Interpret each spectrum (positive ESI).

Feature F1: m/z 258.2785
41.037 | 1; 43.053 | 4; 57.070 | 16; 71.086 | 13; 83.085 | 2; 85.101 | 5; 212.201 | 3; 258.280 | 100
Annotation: The ion is C16H36NO+. (p = 1.00). Observed at 4.8 min.
Assigned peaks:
258.280: C16H36NO+ precursor
85.101: C6H13+
83.085: C6H11+
71.086: C5H11+
57.070: C4H9+
43.053: C3H7+

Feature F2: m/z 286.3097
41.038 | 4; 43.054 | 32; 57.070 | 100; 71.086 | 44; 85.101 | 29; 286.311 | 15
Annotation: The ion is C18H40NO+. (p = 1.00). Observed at 4.9 min.
Assigned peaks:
286.311: C18H40NO+ precursor
85.101: C6H13+
71.086: C5H11+
57.070: C4H9+
43.054: C3H7+
41.038: C3H5+

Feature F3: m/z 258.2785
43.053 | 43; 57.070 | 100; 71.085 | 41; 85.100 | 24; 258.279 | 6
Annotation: The ion is C16H36NO+. (p = 0.99). Observed at 5.6 min.
Assigned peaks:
258.279: C16H36NO+ precursor
85.100: C6H13+
71.085: C5H11+
57.070: C4H9+
43.053: C3H7+

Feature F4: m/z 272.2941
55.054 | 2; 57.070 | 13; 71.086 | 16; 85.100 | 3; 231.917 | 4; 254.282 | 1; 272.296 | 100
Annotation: The ion is C17H38NO+. (p = 1.00). Observed at 6.0 min.
Assigned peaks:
272.296: C17H38NO+ precursor
254.282: C17H36N+ loss of H2O
85.100: C6H13+
71.086: C5H11+
57.070: C4H9+
55.054: C4H7+

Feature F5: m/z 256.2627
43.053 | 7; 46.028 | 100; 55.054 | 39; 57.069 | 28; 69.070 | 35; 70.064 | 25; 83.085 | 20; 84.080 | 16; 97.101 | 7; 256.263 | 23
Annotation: C16H34NO+; most likely C16H33NO as [M+H]+. No structure assigned. (p = 0.94). Observed at 6.5 min.
Structure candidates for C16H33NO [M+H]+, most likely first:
N-hexadecylidenehydroxylamine, CCCCCCCCCCCCCCCC=NO, p=0.06
N-pentadecylmethanimine oxide, C=[N+]([O-])CCCCCCCCCCCCCCC, p=0.05
something else, p=0.89
Assigned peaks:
256.263: C16H34NO+ precursor
97.101: C7H13+
84.080: C5H10N+
83.085: C6H11+
70.064: C4H8N+
69.070: C5H9+
57.069: C4H9+
55.054: C4H7+
46.028: CH4NO+
43.053: C3H7+

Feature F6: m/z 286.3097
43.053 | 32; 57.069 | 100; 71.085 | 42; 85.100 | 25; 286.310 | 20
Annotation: The ion is C18H40NO+. (p = 1.00). Observed at 6.2 min.
Assigned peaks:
286.310: C18H40NO+ precursor
85.100: C6H13+
71.085: C5H11+
57.069: C4H9+
43.053: C3H7+

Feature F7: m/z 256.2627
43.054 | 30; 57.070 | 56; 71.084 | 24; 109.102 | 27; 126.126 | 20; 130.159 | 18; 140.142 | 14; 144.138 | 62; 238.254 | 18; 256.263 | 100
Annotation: C16H34NO+; most likely C16H33NO as [M+H]+. No structure assigned. (p = 0.99). Observed at 4.8 min.
Assigned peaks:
256.263: C16H34NO+ precursor
238.254: C16H32N+ loss of H2O
144.138: C8H18NO+
140.142: C9H18N+
130.159: C8H20N+
109.102: C8H13+
57.070: C4H9+
43.054: C3H7+

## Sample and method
Organism or sample type: Phaeobacter piscinae
MS platform: 6540 Q-TOF LC/MS
Study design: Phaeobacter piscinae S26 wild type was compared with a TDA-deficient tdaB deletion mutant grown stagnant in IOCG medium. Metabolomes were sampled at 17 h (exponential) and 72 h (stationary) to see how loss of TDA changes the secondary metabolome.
Strain: S26
Time: 17 h
Genome: PRJNA266107
Data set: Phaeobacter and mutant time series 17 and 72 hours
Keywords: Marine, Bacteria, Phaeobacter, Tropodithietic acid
